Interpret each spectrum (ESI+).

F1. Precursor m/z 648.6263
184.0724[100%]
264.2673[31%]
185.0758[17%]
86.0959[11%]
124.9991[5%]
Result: ceramide; Cer 18:1;O2/24:1; C42H81NO3; [M+H]+. Eluted at 887 s.
Peak assignments: 264.2673 = C18H34N+

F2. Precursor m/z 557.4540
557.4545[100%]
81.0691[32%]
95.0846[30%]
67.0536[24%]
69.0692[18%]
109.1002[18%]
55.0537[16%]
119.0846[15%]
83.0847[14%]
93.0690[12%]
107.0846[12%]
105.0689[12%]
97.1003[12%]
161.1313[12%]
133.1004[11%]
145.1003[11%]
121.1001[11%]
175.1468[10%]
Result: Composition C36H61O4+; not identified further. Confidence 1.00. Eluted at 883 s.
Peak assignments: 557.4545 = C36H61O4+ (precursor) | 175.1468 = C13H19+ | 161.1313 = C12H17+ | 145.1003 = C11H13+ | 133.1004 = C10H13+ | 121.1001 = C9H13+ | 119.0846 = C9H11+ | 109.1002 = C8H13+ | 107.0846 = C8H11+ | 105.0689 = C8H9+ | 97.1003 = C7H13+ | 95.0846 = C7H11+ | 93.0690 = C7H9+ | 83.0847 = C6H11+ | 81.0691 = C6H9+ | 69.0692 = C5H9+ | 67.0536 = C5H7+ | 55.0537 = C4H7+

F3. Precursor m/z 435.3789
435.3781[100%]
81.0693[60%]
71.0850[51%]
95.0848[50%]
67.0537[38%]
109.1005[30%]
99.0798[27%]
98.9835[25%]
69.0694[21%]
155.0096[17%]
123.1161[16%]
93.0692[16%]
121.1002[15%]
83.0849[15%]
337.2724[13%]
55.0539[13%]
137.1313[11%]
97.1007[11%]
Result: Composition C28H51O3+; not identified further. Confidence 0.98. Eluted at 878 s.
Peak assignments: 435.3781 = C28H51O3+ (precursor) | 337.2724 = C21H37O3+ (loss of C7H14) | 137.1313 = C10H17+ | 123.1161 = C9H15+ | 121.1002 = C9H13+ | 109.1005 = C8H13+ | 99.0798 = C6H11O+ | 97.1007 = C7H13+ | 95.0848 = C7H11+ | 93.0692 = C7H9+ | 83.0849 = C6H11+ | 81.0693 = C6H9+ | 71.0850 = C5H11+ | 69.0694 = C5H9+ | 67.0537 = C5H7+ | 55.0539 = C4H7+

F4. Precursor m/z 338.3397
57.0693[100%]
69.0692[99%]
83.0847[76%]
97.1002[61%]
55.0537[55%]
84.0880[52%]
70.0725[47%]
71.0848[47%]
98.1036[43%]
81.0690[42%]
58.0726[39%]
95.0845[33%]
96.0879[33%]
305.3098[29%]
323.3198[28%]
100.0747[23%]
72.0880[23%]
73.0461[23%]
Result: Composition C22H44NO+; not identified further. Possibly formed in the source. Confidence 0.98. Eluted at 889 s.
Peak assignments: 100.0747 = C5H10NO+ | 97.1002 = C7H13+ | 95.0845 = C7H11+ | 83.0847 = C6H11+ | 81.0690 = C6H9+ | 71.0848 = C5H11+ | 69.0692 = C5H9+ | 57.0693 = C4H9+ | 55.0537 = C4H7+

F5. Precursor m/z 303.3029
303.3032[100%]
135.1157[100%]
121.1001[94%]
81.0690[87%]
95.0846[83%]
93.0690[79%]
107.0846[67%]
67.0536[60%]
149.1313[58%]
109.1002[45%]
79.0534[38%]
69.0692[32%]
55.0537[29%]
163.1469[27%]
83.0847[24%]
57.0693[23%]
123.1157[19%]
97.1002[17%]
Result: Composition C22H39+; not identified further. Possibly formed in the source. Confidence 0.98. Eluted at 889 s.
Peak assignments: 303.3032 = C22H39+ (precursor) | 163.1469 = C12H19+ (loss of C10H20) | 149.1313 = C11H17+ (loss of C11H22) | 135.1157 = C10H15+ (loss of C12H24) | 123.1157 = C9H15+ (loss of C13H24) | 121.1001 = C9H13+ (loss of C13H26) | 109.1002 = C8H13+ (loss of C14H26) | 107.0846 = C8H11+ (loss of C14H28) | 97.1002 = C7H13+ | 95.0846 = C7H11+ | 93.0690 = C7H9+ | 83.0847 = C6H11+ | 81.0690 = C6H9+ | 79.0534 = C6H7+ | 69.0692 = C5H9+ | 67.0536 = C5H7+ | 57.0693 = C4H9+ | 55.0537 = C4H7+

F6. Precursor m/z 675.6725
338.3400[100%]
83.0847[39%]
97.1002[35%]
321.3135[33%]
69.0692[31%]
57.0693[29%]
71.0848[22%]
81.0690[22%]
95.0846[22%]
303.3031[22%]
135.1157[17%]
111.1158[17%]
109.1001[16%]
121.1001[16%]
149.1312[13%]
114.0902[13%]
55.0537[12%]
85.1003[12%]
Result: Composition C44H87N2O2+; not identified further. Confidence 0.99. Eluted at 889 s.
Peak assignments: 338.3400 = C22H44NO+ | 321.3135 = C22H41O+ | 303.3031 = C22H39+ | 149.1312 = C11H17+ | 135.1157 = C10H15+ | 121.1001 = C9H13+ | 114.0902 = C6H12NO+ | 111.1158 = C8H15+ | 109.1001 = C8H13+ | 97.1002 = C7H13+ | 95.0846 = C7H11+ | 85.1003 = C6H13+ | 83.0847 = C6H11+ | 81.0690 = C6H9+ | 71.0848 = C5H11+ | 69.0692 = C5H9+ | 57.0693 = C4H9+ | 55.0537 = C4H7+

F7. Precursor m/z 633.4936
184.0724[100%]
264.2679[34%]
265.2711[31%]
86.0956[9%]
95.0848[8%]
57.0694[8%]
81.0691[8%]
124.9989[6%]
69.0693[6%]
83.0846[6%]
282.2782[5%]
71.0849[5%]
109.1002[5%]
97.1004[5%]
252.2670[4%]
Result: Lipid: SM 29:1;O2 (C34H69N2O6P, [M+H]+). Only the total of carbons and double bonds is known. Eluted at 871 s.
Peak assignments: 252.2670 = C17H34N+ | 184.0724 = C5H15NO4P+ | 124.9989 = C2H6O4P+ | 109.1002 = C8H13+ | 97.1004 = C7H13+ | 95.0848 = C7H11+ | 86.0956 = C5H12N+ | 83.0846 = C6H11+ | 81.0691 = C6H9+ | 71.0849 = C5H11+ | 69.0693 = C5H9+ | 57.0694 = C4H9+

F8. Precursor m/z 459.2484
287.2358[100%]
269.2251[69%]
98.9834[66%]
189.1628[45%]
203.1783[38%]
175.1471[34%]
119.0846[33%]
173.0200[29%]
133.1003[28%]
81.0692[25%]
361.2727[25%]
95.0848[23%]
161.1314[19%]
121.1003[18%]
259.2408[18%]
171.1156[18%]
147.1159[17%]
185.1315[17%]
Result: [M+H]+ of LPA 20:4, C23H39O7P. Confidence 0.90. Eluted at 875 s.
Peak assignments: 287.2358 = C20H31O+ (loss of C3H9O6P) | 269.2251 = C20H29+ (loss of C3H11O7P) | 259.2408 = C19H31+ | 203.1783 = C15H23+ | 189.1628 = C14H21+ | 185.1315 = C14H17+ | 175.1471 = C13H19+ | 173.0200 = C3H10O6P+ | 171.1156 = C13H15+ | 161.1314 = C12H17+ | 147.1159 = C11H15+ | 133.1003 = C10H13+ | 121.1003 = C9H13+ | 119.0846 = C9H11+ | 98.9834 = H4O4P+ | 95.0848 = C7H11+ | 81.0692 = C6H9+

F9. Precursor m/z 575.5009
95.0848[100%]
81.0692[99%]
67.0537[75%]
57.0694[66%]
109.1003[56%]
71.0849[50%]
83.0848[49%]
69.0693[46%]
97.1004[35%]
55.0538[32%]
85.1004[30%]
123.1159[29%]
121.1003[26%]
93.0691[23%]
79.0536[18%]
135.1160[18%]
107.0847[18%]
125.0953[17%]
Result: Composition C37H67O4+; not identified further. Confidence 1.00. Eluted at 882 s.
Peak assignments: 135.1160 = C10H15+ | 125.0953 = C8H13O+ | 123.1159 = C9H15+ | 121.1003 = C9H13+ | 109.1003 = C8H13+ | 107.0847 = C8H11+ | 97.1004 = C7H13+ | 95.0848 = C7H11+ | 93.0691 = C7H9+ | 85.1004 = C6H13+ | 83.0848 = C6H11+ | 81.0692 = C6H9+ | 79.0536 = C6H7+ | 71.0849 = C5H11+ | 69.0693 = C5H9+ | 67.0537 = C5H7+ | 57.0694 = C4H9+ | 55.0538 = C4H7+

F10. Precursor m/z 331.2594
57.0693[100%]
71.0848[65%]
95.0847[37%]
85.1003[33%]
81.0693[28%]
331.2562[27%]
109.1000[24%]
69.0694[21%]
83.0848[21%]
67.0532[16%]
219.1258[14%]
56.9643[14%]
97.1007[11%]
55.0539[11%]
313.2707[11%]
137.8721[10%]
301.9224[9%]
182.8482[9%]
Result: Composition C20H36NaO2+; not identified further. Likely class: Fatty Acyls. This ion alone may not settle the call. Confidence 0.98. Eluted at 895 s.
Peak assignments: 331.2562 = C20H36NaO2+ (precursor) | 109.1000 = C8H13+ | 97.1007 = C7H13+ | 95.0847 = C7H11+ | 85.1003 = C6H13+ | 83.0848 = C6H11+ | 81.0693 = C6H9+ | 71.0848 = C5H11+ | 69.0694 = C5H9+ | 67.0532 = C5H7+ | 57.0693 = C4H9+ | 55.0539 = C4H7+

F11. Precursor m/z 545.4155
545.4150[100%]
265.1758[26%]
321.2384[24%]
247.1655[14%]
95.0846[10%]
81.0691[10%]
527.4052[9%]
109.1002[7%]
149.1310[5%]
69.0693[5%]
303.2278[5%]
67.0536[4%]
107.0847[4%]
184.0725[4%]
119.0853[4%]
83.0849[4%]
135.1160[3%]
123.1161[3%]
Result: C32H58NaO5+; most likely C32H58O5 as [M+Na]+. No structure assigned. Confidence 0.97. Eluted at 879 s.
Peak assignments: 545.4150 = C32H58NaO5+ (precursor) | 321.2384 = C18H34NaO3+ | 303.2278 = C18H32NaO2+ | 265.1758 = C14H26NaO3+ | 247.1655 = C14H24NaO2+ | 184.0725 = C9H12O4+• | 149.1310 = C11H17+ | 135.1160 = C10H15+ | 123.1161 = C9H15+ | 119.0853 = C9H11+ | 109.1002 = C8H13+ | 107.0847 = C8H11+ | 95.0846 = C7H11+ | 83.0849 = C6H11+ | 81.0691 = C6H9+ | 69.0693 = C5H9+ | 67.0536 = C5H7+

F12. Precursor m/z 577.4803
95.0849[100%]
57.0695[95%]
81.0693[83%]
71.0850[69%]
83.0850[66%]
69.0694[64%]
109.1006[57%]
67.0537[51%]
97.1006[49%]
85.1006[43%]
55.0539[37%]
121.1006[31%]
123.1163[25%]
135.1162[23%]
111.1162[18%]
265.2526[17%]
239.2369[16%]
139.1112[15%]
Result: Composition C36H65O5+; not identified further. Confidence 0.92. Eluted at 879 s.
Peak assignments: 139.1112 = C9H15O+ | 135.1162 = C10H15+ | 123.1163 = C9H15+ | 121.1006 = C9H13+ | 111.1162 = C8H15+ | 109.1006 = C8H13+ | 97.1006 = C7H13+ | 95.0849 = C7H11+ | 85.1006 = C6H13+ | 83.0850 = C6H11+ | 81.0693 = C6H9+ | 71.0850 = C5H11+ | 69.0694 = C5H9+ | 67.0537 = C5H7+ | 57.0695 = C4H9+ | 55.0539 = C4H7+

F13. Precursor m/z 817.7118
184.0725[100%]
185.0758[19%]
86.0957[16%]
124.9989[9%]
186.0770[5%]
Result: Level 3: SM 42:0;O2 | C47H97N2O6P | [M+H]+. Eluted at 874 s.
Peak assignments: 184.0725 = C5H15NO4P+ | 124.9989 = C2H6O4P+ | 86.0957 = C5H12N+

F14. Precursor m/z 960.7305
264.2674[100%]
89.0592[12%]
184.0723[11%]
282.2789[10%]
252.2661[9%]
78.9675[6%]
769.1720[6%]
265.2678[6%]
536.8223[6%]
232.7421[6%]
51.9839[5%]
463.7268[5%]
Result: [M+H]+ of Hex2Cer 41:1;O2, C53H101NO13. Confidence 1.00. Eluted at 878 s.
Peak assignments: 264.2674 = C18H34N+ | 252.2661 = C17H34N+ | 184.0723 = C9H12O4+•

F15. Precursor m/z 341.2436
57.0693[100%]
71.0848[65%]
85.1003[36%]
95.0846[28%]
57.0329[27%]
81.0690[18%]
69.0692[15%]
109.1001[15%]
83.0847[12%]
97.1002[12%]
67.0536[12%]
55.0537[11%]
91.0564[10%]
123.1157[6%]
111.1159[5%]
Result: Composition C21H34NaO2+; not identified further. This ion alone may not settle the call. Confidence 0.98. Eluted at 870 s.
Peak assignments: 123.1157 = C9H15+ | 111.1159 = C8H15+ | 109.1001 = C8H13+ | 97.1002 = C7H13+ | 95.0846 = C7H11+ | 85.1003 = C6H13+ | 83.0847 = C6H11+ | 81.0690 = C6H9+ | 71.0848 = C5H11+ | 69.0692 = C5H9+ | 67.0536 = C5H7+ | 57.0693 = C4H9+ | 57.0329 = C3H5O+ | 55.0537 = C4H7+

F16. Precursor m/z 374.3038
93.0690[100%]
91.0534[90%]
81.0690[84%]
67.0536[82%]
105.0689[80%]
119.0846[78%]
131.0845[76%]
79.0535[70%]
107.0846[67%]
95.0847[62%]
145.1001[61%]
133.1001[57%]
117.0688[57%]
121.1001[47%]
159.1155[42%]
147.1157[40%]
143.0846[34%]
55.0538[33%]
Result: Composition C24H40NO2+; not identified further. Confidence 0.99. Eluted at 879 s.
Peak assignments: 159.1155 = C12H15+ | 147.1157 = C11H15+ | 145.1001 = C11H13+ | 143.0846 = C11H11+ | 133.1001 = C10H13+ | 131.0845 = C10H11+ | 121.1001 = C9H13+ | 119.0846 = C9H11+ | 117.0688 = C9H9+ | 107.0846 = C8H11+ | 105.0689 = C8H9+ | 95.0847 = C7H11+ | 93.0690 = C7H9+ | 91.0534 = C7H7+ | 81.0690 = C6H9+ | 79.0535 = C6H7+ | 67.0536 = C5H7+ | 55.0538 = C4H7+

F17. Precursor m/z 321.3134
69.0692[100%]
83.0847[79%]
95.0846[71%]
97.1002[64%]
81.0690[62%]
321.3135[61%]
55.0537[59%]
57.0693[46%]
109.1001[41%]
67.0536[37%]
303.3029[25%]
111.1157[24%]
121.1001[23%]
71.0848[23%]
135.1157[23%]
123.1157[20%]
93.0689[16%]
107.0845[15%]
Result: Composition C22H41O+; not identified further. Possibly formed in the source. Confidence 1.00. Eluted at 888 s.
Peak assignments: 321.3135 = C22H41O+ (precursor) | 303.3029 = C22H39+ (loss of H2O) | 135.1157 = C10H15+ (loss of C12H26O) | 123.1157 = C9H15+ (loss of C13H26O) | 121.1001 = C9H13+ | 111.1157 = C8H15+ | 109.1001 = C8H13+ | 107.0845 = C8H11+ | 97.1002 = C7H13+ | 95.0846 = C7H11+ | 93.0689 = C7H9+ | 83.0847 = C6H11+ | 81.0690 = C6H9+ | 71.0848 = C5H11+ | 69.0692 = C5H9+ | 67.0536 = C5H7+ | 57.0693 = C4H9+ | 55.0537 = C4H7+

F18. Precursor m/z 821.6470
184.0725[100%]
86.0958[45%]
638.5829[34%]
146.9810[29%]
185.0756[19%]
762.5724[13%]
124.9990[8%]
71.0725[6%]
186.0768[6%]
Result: Composition C46H91N2NaO6P+; not identified further. Confidence 0.94. Eluted at 884 s.
Peak assignments: 762.5724 = C43H82NNaO6P+ (loss of C3H9N) | 638.5829 = C43H76NO2+ (loss of C3H15NNaO4P) | 146.9810 = C2H5NaO4P+ | 86.0958 = C5H12N+

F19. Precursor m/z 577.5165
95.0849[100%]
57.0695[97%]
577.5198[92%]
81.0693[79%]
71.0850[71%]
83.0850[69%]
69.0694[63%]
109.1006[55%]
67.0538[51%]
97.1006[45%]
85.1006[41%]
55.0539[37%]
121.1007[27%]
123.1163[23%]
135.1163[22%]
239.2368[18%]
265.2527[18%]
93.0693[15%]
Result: DG 34:1, C37H70O5, [M+H-H2O]+ (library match). Eluted at 883 s.
Peak assignments: 577.5198 = C37H69O4+ (precursor) | 135.1163 = C10H15+ | 123.1163 = C9H15+ | 121.1007 = C9H13+ | 109.1006 = C8H13+ | 97.1006 = C7H13+ | 95.0849 = C7H11+ | 93.0693 = C7H9+ | 85.1006 = C6H13+ | 83.0850 = C6H11+ | 81.0693 = C6H9+ | 71.0850 = C5H11+ | 69.0694 = C5H9+ | 67.0538 = C5H7+ | 57.0695 = C4H9+ | 55.0539 = C4H7+

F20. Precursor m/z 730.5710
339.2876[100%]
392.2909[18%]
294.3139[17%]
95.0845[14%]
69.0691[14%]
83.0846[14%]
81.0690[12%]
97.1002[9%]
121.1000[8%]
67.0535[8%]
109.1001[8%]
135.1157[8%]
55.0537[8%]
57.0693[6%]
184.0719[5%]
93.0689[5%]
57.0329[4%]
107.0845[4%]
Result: Composition C41H81NO7P+; not identified further. Confidence 1.00. Eluted at 874 s.
Peak assignments: 339.2876 = C21H39O3+ | 294.3139 = C20H40N+ | 184.0719 = C5H15NO4P+ | 135.1157 = C10H15+ | 121.1000 = C9H13+ | 109.1001 = C8H13+ | 107.0845 = C8H11+ | 97.1002 = C7H13+ | 95.0845 = C7H11+ | 93.0689 = C7H9+ | 83.0846 = C6H11+ | 81.0690 = C6H9+ | 69.0691 = C5H9+ | 67.0535 = C5H7+ | 57.0693 = C4H9+ | 57.0329 = C3H5O+ | 55.0537 = C4H7+

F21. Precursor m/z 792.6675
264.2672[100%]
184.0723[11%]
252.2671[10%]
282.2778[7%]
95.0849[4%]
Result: [M+H-H2O]+ of HexCer 42:2;O2, C48H91NO8. Confidence 0.90. Eluted at 871 s.
Peak assignments: 282.2778 = C18H36NO+ | 264.2672 = C18H34N+ | 252.2671 = C17H34N+ | 184.0723 = C9H12O4+• | 95.0849 = C7H11+

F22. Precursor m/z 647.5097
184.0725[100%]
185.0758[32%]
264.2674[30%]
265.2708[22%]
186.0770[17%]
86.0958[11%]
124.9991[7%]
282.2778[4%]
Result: Fragments are those of a sphingomyelin. Mass fits SM 30:1;O2, C35H71N2O6P, as [M+H]+. Only the total of carbons and double bonds is known. Eluted at 890 s.
Peak assignments: 282.2778 = C18H36NO+ | 264.2674 = C18H34N+ | 184.0725 = C5H15NO4P+ | 124.9991 = C2H6O4P+ | 86.0958 = C5H12N+

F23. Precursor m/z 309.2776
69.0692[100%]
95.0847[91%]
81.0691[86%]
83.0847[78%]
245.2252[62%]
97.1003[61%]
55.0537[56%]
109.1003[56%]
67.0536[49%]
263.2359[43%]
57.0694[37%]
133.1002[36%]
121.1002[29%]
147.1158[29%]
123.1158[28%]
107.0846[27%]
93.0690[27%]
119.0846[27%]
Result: C20H37O2+; most likely C20H36O2 as [M+H]+. No structure assigned. Confidence 0.70. Eluted at 895 s.
Peak assignments: 263.2359 = C18H31O+ (loss of C2H6O) | 245.2252 = C18H29+ (loss of C2H8O2) | 147.1158 = C11H15+ (loss of C9H22O2) | 133.1002 = C10H13+ (loss of C10H24O2) | 123.1158 = C9H15+ (loss of C11H22O2) | 121.1002 = C9H13+ (loss of C11H24O2) | 119.0846 = C9H11+ (loss of C11H26O2) | 109.1003 = C8H13+ | 107.0846 = C8H11+ | 97.1003 = C7H13+ | 95.0847 = C7H11+ | 93.0690 = C7H9+ | 83.0847 = C6H11+ | 81.0691 = C6H9+ | 69.0692 = C5H9+ | 67.0536 = C5H7+ | 57.0694 = C4H9+ | 55.0537 = C4H7+

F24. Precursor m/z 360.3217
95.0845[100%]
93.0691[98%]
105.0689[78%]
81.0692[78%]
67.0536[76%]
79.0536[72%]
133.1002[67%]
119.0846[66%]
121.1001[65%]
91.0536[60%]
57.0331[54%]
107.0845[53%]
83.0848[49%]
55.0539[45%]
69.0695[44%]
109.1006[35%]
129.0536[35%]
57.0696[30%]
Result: Composition C22H43NNaO+; not identified further. This ion alone may not settle the call. Confidence 0.94. Eluted at 889 s.
Peak assignments: 133.1002 = C10H13+ | 121.1001 = C9H13+ | 119.0846 = C9H11+ | 109.1006 = C8H13+ | 107.0845 = C8H11+ | 105.0689 = C8H9+ | 95.0845 = C7H11+ | 93.0691 = C7H9+ | 91.0536 = C7H7+ | 83.0848 = C6H11+ | 81.0692 = C6H9+ | 79.0536 = C6H7+ | 69.0695 = C5H9+ | 67.0536 = C5H7+ | 57.0696 = C4H9+ | 57.0331 = C3H5O+ | 55.0539 = C4H7+

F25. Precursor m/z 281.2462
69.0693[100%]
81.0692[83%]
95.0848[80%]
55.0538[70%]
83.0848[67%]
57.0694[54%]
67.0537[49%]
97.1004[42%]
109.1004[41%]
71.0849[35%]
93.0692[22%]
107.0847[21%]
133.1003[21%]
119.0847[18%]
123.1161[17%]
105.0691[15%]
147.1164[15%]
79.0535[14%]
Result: Lipid FA 18:2 (C18H32O2, [M+H]+), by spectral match. Eluted at 882 s.
Peak assignments: 147.1164 = C11H15+ (loss of C7H18O2) | 133.1003 = C10H13+ (loss of C8H20O2) | 123.1161 = C9H15+ (loss of C9H18O2) | 119.0847 = C9H11+ (loss of C9H22O2) | 109.1004 = C8H13+ (loss of C10H20O2) | 107.0847 = C8H11+ (loss of C10H22O2) | 105.0691 = C8H9+ (loss of C10H24O2) | 97.1004 = C7H13+ (loss of C11H20O2) | 95.0848 = C7H11+ (loss of C11H22O2) | 93.0692 = C7H9+ (loss of C11H24O2) | 83.0848 = C6H11+ (loss of C12H22O2) | 81.0692 = C6H9+ | 79.0535 = C6H7+ | 71.0849 = C5H11+ | 69.0693 = C5H9+ | 67.0537 = C5H7+ | 57.0694 = C4H9+ | 55.0538 = C4H7+

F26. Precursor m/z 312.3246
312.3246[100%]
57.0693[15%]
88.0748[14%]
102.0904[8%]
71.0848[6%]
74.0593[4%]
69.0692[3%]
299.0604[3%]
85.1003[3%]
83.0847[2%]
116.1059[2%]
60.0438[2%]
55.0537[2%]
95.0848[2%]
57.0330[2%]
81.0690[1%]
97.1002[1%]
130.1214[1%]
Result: Composition C20H42NO+; not identified further. Confidence 1.00. Eluted at 883 s.
Peak assignments: 312.3246 = C20H42NO+ (precursor) | 130.1214 = C7H16NO+ (loss of C13H26) | 116.1059 = C6H14NO+ (loss of C14H28) | 102.0904 = C5H12NO+ | 97.1002 = C7H13+ | 95.0848 = C7H11+ | 88.0748 = C4H10NO+ | 85.1003 = C6H13+ | 83.0847 = C6H11+ | 81.0690 = C6H9+ | 74.0593 = C3H8NO+ | 71.0848 = C5H11+ | 69.0692 = C5H9+ | 60.0438 = C2H6NO+ | 57.0693 = C4H9+ | 57.0330 = C3H5O+ | 55.0537 = C4H7+

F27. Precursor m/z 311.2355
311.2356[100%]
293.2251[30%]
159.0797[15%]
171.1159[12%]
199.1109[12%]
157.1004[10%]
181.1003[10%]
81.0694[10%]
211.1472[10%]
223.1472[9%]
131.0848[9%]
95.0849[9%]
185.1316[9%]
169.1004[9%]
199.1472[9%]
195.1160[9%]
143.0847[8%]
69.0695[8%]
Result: Composition C22H31O+; not identified further. Confidence 0.99. Eluted at 879 s.
Peak assignments: 311.2356 = C22H31O+ (precursor) | 293.2251 = C22H29+ (loss of H2O) | 223.1472 = C17H19+ (loss of C5H12O) | 211.1472 = C16H19+ (loss of C6H12O) | 199.1472 = C15H19+ (loss of C7H12O) | 199.1109 = C14H15O+ (loss of C8H16) | 195.1160 = C15H15+ (loss of C7H16O) | 185.1316 = C14H17+ (loss of C8H14O) | 181.1003 = C14H13+ (loss of C8H18O) | 171.1159 = C13H15+ (loss of C9H16O) | 169.1004 = C13H13+ (loss of C9H18O) | 159.0797 = C11H11O+ (loss of C11H20) | 157.1004 = C12H13+ (loss of C10H18O) | 143.0847 = C11H11+ (loss of C11H20O) | 131.0848 = C10H11+ (loss of C12H20O) | 95.0849 = C7H11+ | 81.0694 = C6H9+ | 69.0695 = C5H9+

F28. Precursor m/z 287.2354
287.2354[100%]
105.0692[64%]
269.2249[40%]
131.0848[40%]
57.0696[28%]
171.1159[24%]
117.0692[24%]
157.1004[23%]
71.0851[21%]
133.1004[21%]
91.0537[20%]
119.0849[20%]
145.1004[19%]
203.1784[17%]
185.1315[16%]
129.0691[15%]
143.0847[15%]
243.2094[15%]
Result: Composition C20H31O+; not identified further. Confidence 1.00. Eluted at 887 s.
Peak assignments: 287.2354 = C20H31O+ (precursor) | 269.2249 = C20H29+ (loss of H2O) | 243.2094 = C18H27+ (loss of C2H4O) | 203.1784 = C15H23+ (loss of C5H8O) | 185.1315 = C14H17+ (loss of C6H14O) | 171.1159 = C13H15+ (loss of C7H16O) | 157.1004 = C12H13+ (loss of C8H18O) | 145.1004 = C11H13+ (loss of C9H18O) | 143.0847 = C11H11+ (loss of C9H20O) | 133.1004 = C10H13+ (loss of C10H18O) | 131.0848 = C10H11+ (loss of C10H20O) | 129.0691 = C10H9+ (loss of C10H22O) | 119.0849 = C9H11+ (loss of C11H20O) | 117.0692 = C9H9+ (loss of C11H22O) | 105.0692 = C8H9+ (loss of C12H22O) | 91.0537 = C7H7+ (loss of C13H24O) | 71.0851 = C5H11+ | 57.0696 = C4H9+

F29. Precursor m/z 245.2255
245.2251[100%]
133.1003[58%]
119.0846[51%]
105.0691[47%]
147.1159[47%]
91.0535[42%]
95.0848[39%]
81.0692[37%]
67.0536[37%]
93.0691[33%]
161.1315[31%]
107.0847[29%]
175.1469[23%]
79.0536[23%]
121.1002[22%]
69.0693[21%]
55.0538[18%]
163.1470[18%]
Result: Composition C18H29+; not identified further. Confidence 1.00. Eluted at 867 s.
Peak assignments: 245.2251 = C18H29+ (precursor) | 175.1469 = C13H19+ (loss of C5H10) | 163.1470 = C12H19+ (loss of C6H10) | 161.1315 = C12H17+ (loss of C6H12) | 147.1159 = C11H15+ (loss of C7H14) | 133.1003 = C10H13+ (loss of C8H16) | 121.1002 = C9H13+ (loss of C9H16) | 119.0846 = C9H11+ (loss of C9H18) | 107.0847 = C8H11+ (loss of C10H18) | 105.0691 = C8H9+ (loss of C10H20) | 95.0848 = C7H11+ (loss of C11H18) | 93.0691 = C7H9+ (loss of C11H20) | 91.0535 = C7H7+ (loss of C11H22) | 81.0692 = C6H9+ (loss of C12H20) | 79.0536 = C6H7+ (loss of C12H22) | 69.0693 = C5H9+ (loss of C13H20) | 67.0536 = C5H7+ (loss of C13H22) | 55.0538 = C4H7+ (loss of C14H22)

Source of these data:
Organism or sample type: Homo sapiens
Mass spectrometer: Orbitrap Fusion Lumos
Extract: cold ethanol protein precipitation
Method: C18 HSS T3, positive mode
Material: plasma (NIST RM 8231 suite)
Group: suite 1 material A
Project: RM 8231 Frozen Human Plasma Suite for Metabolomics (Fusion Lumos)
